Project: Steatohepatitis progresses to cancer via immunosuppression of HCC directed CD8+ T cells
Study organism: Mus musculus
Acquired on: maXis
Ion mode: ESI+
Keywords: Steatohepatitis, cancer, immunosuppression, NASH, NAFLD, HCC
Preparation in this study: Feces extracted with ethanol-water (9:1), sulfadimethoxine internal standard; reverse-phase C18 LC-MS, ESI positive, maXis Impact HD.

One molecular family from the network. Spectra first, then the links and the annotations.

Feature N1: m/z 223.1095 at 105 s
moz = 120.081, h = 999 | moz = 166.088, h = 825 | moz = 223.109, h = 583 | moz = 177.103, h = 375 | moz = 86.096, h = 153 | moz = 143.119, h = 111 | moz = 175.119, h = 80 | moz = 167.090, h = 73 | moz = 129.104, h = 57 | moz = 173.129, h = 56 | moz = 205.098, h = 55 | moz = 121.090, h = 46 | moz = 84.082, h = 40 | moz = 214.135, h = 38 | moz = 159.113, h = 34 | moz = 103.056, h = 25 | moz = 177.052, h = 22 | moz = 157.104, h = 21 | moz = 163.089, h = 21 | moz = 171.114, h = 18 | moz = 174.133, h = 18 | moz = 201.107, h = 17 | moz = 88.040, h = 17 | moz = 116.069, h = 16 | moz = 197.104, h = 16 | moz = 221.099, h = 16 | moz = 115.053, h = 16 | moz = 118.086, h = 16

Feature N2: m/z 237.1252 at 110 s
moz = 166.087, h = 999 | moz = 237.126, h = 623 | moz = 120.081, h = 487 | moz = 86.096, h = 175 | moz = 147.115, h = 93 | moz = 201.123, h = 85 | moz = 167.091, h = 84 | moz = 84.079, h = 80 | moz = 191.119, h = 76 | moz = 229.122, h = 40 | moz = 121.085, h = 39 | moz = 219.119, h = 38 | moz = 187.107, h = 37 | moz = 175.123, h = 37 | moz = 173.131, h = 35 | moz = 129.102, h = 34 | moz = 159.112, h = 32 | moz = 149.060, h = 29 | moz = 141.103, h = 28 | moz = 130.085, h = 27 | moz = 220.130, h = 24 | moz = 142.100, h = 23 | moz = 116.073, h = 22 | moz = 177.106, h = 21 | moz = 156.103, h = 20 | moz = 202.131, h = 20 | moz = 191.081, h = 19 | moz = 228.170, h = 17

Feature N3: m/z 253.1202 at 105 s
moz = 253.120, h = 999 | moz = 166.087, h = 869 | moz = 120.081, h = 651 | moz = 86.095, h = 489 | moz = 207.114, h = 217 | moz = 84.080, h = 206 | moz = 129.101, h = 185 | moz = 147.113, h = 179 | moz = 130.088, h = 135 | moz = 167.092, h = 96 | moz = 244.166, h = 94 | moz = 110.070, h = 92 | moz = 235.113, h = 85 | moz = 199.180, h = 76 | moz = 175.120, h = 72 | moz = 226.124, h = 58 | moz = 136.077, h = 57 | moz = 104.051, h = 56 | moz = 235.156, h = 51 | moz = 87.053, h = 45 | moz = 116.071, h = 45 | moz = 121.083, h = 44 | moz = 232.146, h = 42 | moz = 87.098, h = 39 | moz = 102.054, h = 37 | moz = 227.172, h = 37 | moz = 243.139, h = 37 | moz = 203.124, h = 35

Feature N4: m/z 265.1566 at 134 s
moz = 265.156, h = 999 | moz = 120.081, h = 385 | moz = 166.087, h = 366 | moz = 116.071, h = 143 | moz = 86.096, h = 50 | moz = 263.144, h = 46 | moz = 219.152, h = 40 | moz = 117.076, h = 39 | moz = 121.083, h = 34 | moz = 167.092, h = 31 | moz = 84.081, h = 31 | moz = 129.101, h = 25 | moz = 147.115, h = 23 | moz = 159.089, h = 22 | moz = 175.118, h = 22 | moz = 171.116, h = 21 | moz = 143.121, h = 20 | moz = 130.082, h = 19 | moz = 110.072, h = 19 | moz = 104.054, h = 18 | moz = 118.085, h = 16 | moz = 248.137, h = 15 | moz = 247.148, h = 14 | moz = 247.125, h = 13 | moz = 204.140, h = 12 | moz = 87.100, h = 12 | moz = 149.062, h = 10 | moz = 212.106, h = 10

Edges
N2 vs N1: delta m/z 14.016, +CH2
N4 vs N1: delta m/z 42.047, +C3H6
N3 vs N1: delta m/z 30.011, +CH2O

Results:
N1: Glycyl-phenylalanine, NCC(=O)NC(Cc1ccccc1)C(=O)O or a close isomer (C11H14N2O3, [M+H]+).
N2: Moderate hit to Ala-phe, CC(N)C(=O)NC(Cc1ccccc1)C(=O)O; C12H16N2O3 as [M+H]+. The formula is firmer than the structure.
N4: Likely formula C14H20N2O3 ([M+H]+, ion C14H21N2O3+).
N3: Formula C12H16N2O4, ion [M+H]+. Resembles Ser-phe (NC(CO)C(=O)NC(Cc1ccccc1)C(=O)O) but not peak for peak; possibly an isomer.
